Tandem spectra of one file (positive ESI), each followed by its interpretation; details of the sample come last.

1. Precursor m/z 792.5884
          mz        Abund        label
    585.4678            2
    212.9493            1
    186.0581            1
    184.0735          100 C5H15NO4P+
    182.1132            1
     86.0966            2
     57.0340            1
Identity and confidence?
[M+H]+ of PC O-38:6, C46H82NO7P (rule-based lipid annotation).

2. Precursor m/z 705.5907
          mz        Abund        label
    185.0766            2
    184.0733          100 C5H15NO4P+
     86.0964            2
What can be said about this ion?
Composition C39H82N2O6P+; not identified further.

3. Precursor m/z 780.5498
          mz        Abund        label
    780.5518           50 C42H80NNaO8P+ precursor
    721.4811           50 C39H71NaO8P+ (C3H9N lost)
    597.4852          100
    575.5047           31  C37H67O4+
    510.1332            3
    476.3117            3
    195.8276            2
    184.0734            4
    146.9819           93 C2H5NaO4P+
     86.0965           31    C5H12N+
What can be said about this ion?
Likely formula C42H80NO8P ([M+Na]+, ion C42H80NNaO8P+). Class: Glycerophospholipids.

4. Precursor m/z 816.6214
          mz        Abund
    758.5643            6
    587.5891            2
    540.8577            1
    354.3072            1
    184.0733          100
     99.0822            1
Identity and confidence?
Not annotated.

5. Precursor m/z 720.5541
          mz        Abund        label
    184.0735          100 C5H15NO4P+
     86.0963            1
Identity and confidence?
Composition C39H79NO8P+; not identified further. Class: Glycerophospholipids.

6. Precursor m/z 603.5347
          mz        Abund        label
    603.5348          100 C39H71O4+ precursor
    341.3046           22  C21H41O3+
    265.2531           13   C18H33O+
    109.1011           18     C8H13+
     97.1012           17     C7H13+
     95.0857           31     C7H11+
     83.0855           16     C6H11+
     81.0700           21      C6H9+
     69.0699           12      C5H9+
     67.0545           13      C5H7+
What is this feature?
Composition C39H71O4+; not identified further. Class: Glycerolipids.

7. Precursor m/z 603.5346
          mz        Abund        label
    603.5353           95 C39H71O4+ precursor
    341.3051          100  C21H41O3+
    109.1013           19     C8H13+
     97.1012           16     C7H13+
     95.0856           34     C7H11+
     83.0856           12     C6H11+
     81.0699           30      C6H9+
     71.0858           18     C5H11+
     67.0545           14      C5H7+
     57.0703           19      C4H9+
Best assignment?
Composition C39H71O4+; not identified further. Class: Glycerolipids.

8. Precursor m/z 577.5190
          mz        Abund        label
    577.5187          100 C37H69O4+ precursor
    341.3047           12  C21H41O3+
    123.1167           12     C9H15+
    109.1012           11     C8H13+
     97.1009           11     C7H13+
     95.0854            8     C7H11+
     85.1010            8     C6H13+
     81.0699            8      C6H9+
     71.0855           21     C5H11+
     57.0703           11      C4H9+
Identity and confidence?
Ion formula probably C37H69O4+. Class: Glycerolipids.

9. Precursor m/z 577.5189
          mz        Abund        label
    577.5195          100 C37H69O4+ precursor
    265.2528           10   C18H33O+
    109.1014           15     C8H13+
     97.1013           12     C7H13+
     95.0856           22     C7H11+
     85.1012           10     C6H13+
     83.0856           16     C6H11+
     81.0700           17      C6H9+
     71.0858           13     C5H11+
     57.0703           13      C4H9+
What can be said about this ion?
Composition C37H69O4+; not identified further. Class: Glycerolipids.

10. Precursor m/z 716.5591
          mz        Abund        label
    576.5040            1
    575.5042           33 C37H67O4+ (C3H12NO3P lost)
    575.4176            1
    237.2216            2
    184.0734          100 C5H15NO4P+
     95.0856            1
     86.0965            3
     81.0701            1
Identity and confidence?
Lipid: PC O-32:2 (C40H78NO7P, [M+H]+).

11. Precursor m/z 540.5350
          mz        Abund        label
    540.5355          100 C34H70NO3+ precursor
    311.2944           16  C20H39O2+
    284.2947            4  C18H38NO+
    283.2629            3  C18H35O2+
    256.2628           17  C16H34NO+
    199.9408            2
    170.8594            2
What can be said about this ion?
Composition C34H70NO3+; not identified further.

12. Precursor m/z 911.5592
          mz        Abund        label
    738.0403            4
    714.8265            5
    651.5327            8
    629.5474           17 C39H74NaO4+
    357.1466            5
    283.0187          100 C6H13NaO9P+
    168.1561            4
What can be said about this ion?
[M+Na]+ of PI 38:3, C47H85O13P.

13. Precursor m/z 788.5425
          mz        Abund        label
    603.5350          100 C39H71O4+ (C3H8NO6P lost)
    339.2896            2
    265.2526            8   C18H33O+
    184.0738            3
    135.1170            5    C10H15+
    121.1014            2
     95.0855            3
     88.1122            4    C5H14N+
     83.0855            4
     81.0699            2
Best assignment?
Fragments are those of a phosphatidylserine. Mass fits PS 36:2, C42H78NO10P, as [M+H]+.

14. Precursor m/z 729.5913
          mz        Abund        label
    588.5070            1
    184.0734          100 C5H15NO4P+
     86.0965            3
What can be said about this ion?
[M+H]+ of SM 36:2;O2, C41H81N2O6P.

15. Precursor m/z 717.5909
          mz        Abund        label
    576.5070           61
    575.5026            5
    265.2523            2
    237.2216            2
    184.0734          100 C5H15NO4P+
    135.1166            2
     97.1012            2
     95.0854            2
     81.0699            2
     69.0701            2
Identity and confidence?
[M+H]+ of SM 35:1;O2, C40H81N2O6P (rule-based lipid annotation).

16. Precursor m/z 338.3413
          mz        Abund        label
    338.3418          100 C22H44NO+ precursor
    321.3151           36 C22H41O+ (NH3 lost)
    303.3040           32 C22H39+ (H2O + NH3 lost)
    135.1169           16    C10H15+
    114.0914           14   C6H12NO+
    111.1170           20     C8H15+
     97.1012           20     C7H13+
     95.0856           14     C7H11+
     83.0856           28     C6H11+
     57.0703           17      C4H9+
Identity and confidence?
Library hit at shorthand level: FA 22:1 amide | C22H43NO | [M+H]+.

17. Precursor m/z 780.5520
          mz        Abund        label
    780.5502           31 C42H80NNaO8P+ precursor
    721.4800           45 C39H71NaO8P+ (C3H9N lost)
    630.9331            6
    597.4855          100
    575.5000           12 C35H68NaO4+
    514.0331            6
    443.2594            5
    184.0736           69
    146.9821           70 C2H5NaO4P+
     86.0966           34    C5H12N+
What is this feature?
Likely formula C42H80NO8P ([M+Na]+, ion C42H80NNaO8P+). Class: Glycerophospholipids.

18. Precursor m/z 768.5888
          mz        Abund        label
    627.5260           34
    626.5178            3
    341.2960            6
    340.2934           10
    339.2886            8  C21H39O3+
    185.0769            2
    184.0735          100 C5H15NO4P+
     95.0855            2
     86.0965            2
     81.0700            2
What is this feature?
ether phosphatidylcholine; PC O-36:4; C44H82NO7P; [M+H]+.

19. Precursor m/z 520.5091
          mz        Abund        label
    520.5070           10 C34H66NO2+ precursor
    502.4970           10 C34H64NO+ (H2O lost)
    415.3406            2
    394.9262            2
    352.3565            2
    282.2802           16  C18H36NO+
    264.2686          100   C18H34N+
    263.2565            3
    252.2691            9   C17H34N+
    102.1283            2
Identity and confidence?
Composition C34H66NO2+; not identified further. Class: Sphingolipids.

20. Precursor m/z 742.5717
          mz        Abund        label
    601.5121           18
    600.5025            2
    433.1091            1
    312.2592            2
    311.2570            2
    298.2051            1
    184.0734          100 C5H15NO4P+
     88.0028            1
     86.0967            1
     59.0495            2
Best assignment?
ether phosphatidylcholine; PC O-34:3; C42H80NO7P; [M+H]+.

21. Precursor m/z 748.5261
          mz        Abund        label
    390.2760           57 C20H41NO4P+
    359.2583          100  C23H35O3+
    184.0730           41 C5H15NO4P+
    135.1173            8    C10H15+
    131.0861           10    C10H11+
    119.0861            9     C9H11+
    109.1015            8     C8H13+
     95.0858           12     C7H11+
     93.0697            8      C7H9+
     81.0700           23      C6H9+
What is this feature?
Composition C43H75NO7P+; not identified further.

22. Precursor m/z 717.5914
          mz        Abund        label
    441.2924            1
    383.7783            1
    285.8067            1
    184.0735          100 C5H15NO4P+
     91.9636            1
     86.0960            2
     70.9710            1
     65.0560            1
Annotation?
SM 35:1;O2, C40H81N2O6P, [M+H]+; sphingomyelin by its class-specific fragments.

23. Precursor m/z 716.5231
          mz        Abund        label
    575.5043           39 C37H67O4+ (C2H8NO4P lost)
    265.2527            1
    237.2220            1
    184.0734          100 C5H15NO4P+
     86.0966            1
     81.0699            2
Which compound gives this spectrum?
Composition C39H75NO8P+; not identified further.

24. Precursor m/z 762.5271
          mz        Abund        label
    577.5194          100 C37H69O4+ (C3H8NO6P lost)
    265.2530            4
    187.0809            4
    186.0779           14
    185.0771           16
    184.0735           42
    109.1012            4
     95.0855            5     C7H11+
     83.0856            4     C6H11+
     81.0702            4
Annotation?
Fragments are those of a phosphatidylserine. Mass fits PS 34:1, C40H76NO10P, as [M+H]+.

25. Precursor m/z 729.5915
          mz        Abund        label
    184.0733          100 C5H15NO4P+
     86.0963            2
What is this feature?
[M+H]+ of SM 36:2;O2, C41H81N2O6P.

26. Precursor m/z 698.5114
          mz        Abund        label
    589.2628           13
    371.4440           11
    364.2596           45 C22H36O4+•
    337.2734           12  C21H37O3+
    335.2584          100  C21H35O3+
    311.2588           11  C19H35O3+
    309.2428           12  C19H33O3+
    270.7345           12
    249.3016           10
    107.0868           10
What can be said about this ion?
Composition C39H73NO7P+; not identified further. Class: Glycerophospholipids.

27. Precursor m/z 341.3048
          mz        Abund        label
    341.3052          100 C21H41O3+ precursor
    139.0204            4
    111.1169            4     C8H15+
    109.1014            5     C8H13+
     97.1015            6     C7H13+
     95.0856            4     C7H11+
     85.1012           17     C6H13+
     81.0702            4      C6H9+
     71.0857           18     C5H11+
     57.0701            6      C4H9+
What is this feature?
Composition C21H41O3+; not identified further. Class: Glycerolipids. May be an in-source fragment.

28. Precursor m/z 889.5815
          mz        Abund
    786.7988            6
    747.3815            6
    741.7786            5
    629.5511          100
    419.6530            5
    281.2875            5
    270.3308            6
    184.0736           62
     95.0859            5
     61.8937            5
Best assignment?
No annotation.

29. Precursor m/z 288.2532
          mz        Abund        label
    288.2532           31 C16H34NO3+ precursor
    286.1858            2
    270.2420            2 C16H32NO2+ (H2O lost)
    227.2010           22 C14H27O2+ (C2H7NO lost)
    224.1622            2
    106.0863          100 C4H12NO2+ (C12H22O lost)
     88.0757           46   C4H10NO+
     70.0651            2     C4H8N+
Annotation?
[M+H]+ of Lauryl diethanolamide (C16H33NO3); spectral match. CCCCCCCCCCCC(=O)N(CCO)CCO Chain isomers are possible.

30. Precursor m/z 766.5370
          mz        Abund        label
    625.5197          100 C41H69O4+ (C2H8NO4P lost)
    541.7261            3
    339.2884           36  C21H39O3+
    184.0735           84 C5H15NO4P+
    147.1169            3
    119.0854            4
    109.1020            3
     95.0855            5     C7H11+
     93.0699            4
     83.0855            3
Which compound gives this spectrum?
Composition C43H77NO8P+; not identified further. Class: Glycerophospholipids.

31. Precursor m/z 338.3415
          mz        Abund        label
    338.3419          100 C22H44NO+ precursor
    321.3150           33 C22H41O+ (NH3 lost)
    303.3046           28 C22H39+ (H2O + NH3 lost)
    149.1329           13 C11H17+ (C11H27NO lost)
    135.1170           14    C10H15+
    111.1172           15     C8H15+
     97.1013           21     C7H13+
     95.0856           15     C7H11+
     83.0857           21     C6H11+
     57.0703           14      C4H9+
Annotation?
Lipid FA 22:1 amide (C22H43NO, [M+H]+), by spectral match.

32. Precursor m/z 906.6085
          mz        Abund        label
    631.4516            6
    629.5493          100  C41H73O4+
    629.4517            7 C35H66O7P+
    603.3045            6
    520.8647            6
    337.8387            6
    217.9424            6
    209.8017            5
    156.0321            5
    148.1526            6
Annotation?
PI 38:3, C47H85O13P, [M+NH4]+; phosphatidylinositol by its class-specific fragments.

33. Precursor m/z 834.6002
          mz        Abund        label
    834.6011            1 C48H85NO8P+ precursor
    184.0735          100 C5H15NO4P+
    104.1070            1
     86.0966            2
Which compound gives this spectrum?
Likely formula C48H84NO8P ([M+H]+, ion C48H85NO8P+).

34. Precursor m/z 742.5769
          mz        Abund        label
    742.5680            3 C42H81NO7P+ precursor
    601.5118           16
    600.5044            1
    315.2808            3
    314.2769            4
    313.2720            5
    184.0733          100 C5H15NO4P+
     95.0856            1
     86.0965            3
Best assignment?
Lipid: PC O-34:3 (C42H80NO7P, [M+H]+).

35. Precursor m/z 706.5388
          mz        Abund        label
    186.0779            1
    185.0766            7
    184.0734          100 C5H15NO4P+
Best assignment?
Likely formula C38H76NO8P ([M+H]+, ion C38H77NO8P+). Class: Glycerophospholipids.

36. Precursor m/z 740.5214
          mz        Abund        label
    599.5038          100 C39H67O4+ (C2H8NO4P lost)
    339.2899           23  C21H39O3+
    311.2579           42  C19H35O3+
    184.0733           26 C5H15NO4P+
    135.1169            6    C10H15+
    121.1013            6     C9H13+
     95.0856            7     C7H11+
     93.0700            7      C7H9+
     81.0700            7      C6H9+
     67.0544            5      C5H7+
What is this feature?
Composition C41H75NO8P+; not identified further.

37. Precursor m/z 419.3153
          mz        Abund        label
    389.7254            4
    149.0235          100    C8H5O3+
    127.1479            4     C9H19+
     85.1013           55     C6H13+
     71.0857           87     C5H11+
     57.0704           36      C4H9+
Identity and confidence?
Ion C26H43O4+; neutral C26H42O4, RDBE 6; structure open.

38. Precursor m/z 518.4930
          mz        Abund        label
    518.4883            4 C34H64NO2+ precursor
    422.2565            3
    359.3844            3
    280.2629           17  C18H34NO+
    264.2683           19   C18H34N+
    262.2529          100   C18H32N+
    250.9601            3
    250.2524            6   C17H32N+
    179.1880            3
     51.9383            2
Annotation?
Likely formula C34H65NO3 ([M+H-H2O]+, ion C34H64NO2+).

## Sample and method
Source: Homo sapiens
Acquired on: Thermo Q Exactive Orbitrap
Preparation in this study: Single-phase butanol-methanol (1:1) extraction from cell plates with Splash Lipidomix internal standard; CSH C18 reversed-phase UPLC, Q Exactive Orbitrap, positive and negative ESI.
Material: LNCaP AI cells
Strain: LNCaP AI
Method: positive polarity, reversed-phase C18
Extract: butanol-methanol (1:1)
Sample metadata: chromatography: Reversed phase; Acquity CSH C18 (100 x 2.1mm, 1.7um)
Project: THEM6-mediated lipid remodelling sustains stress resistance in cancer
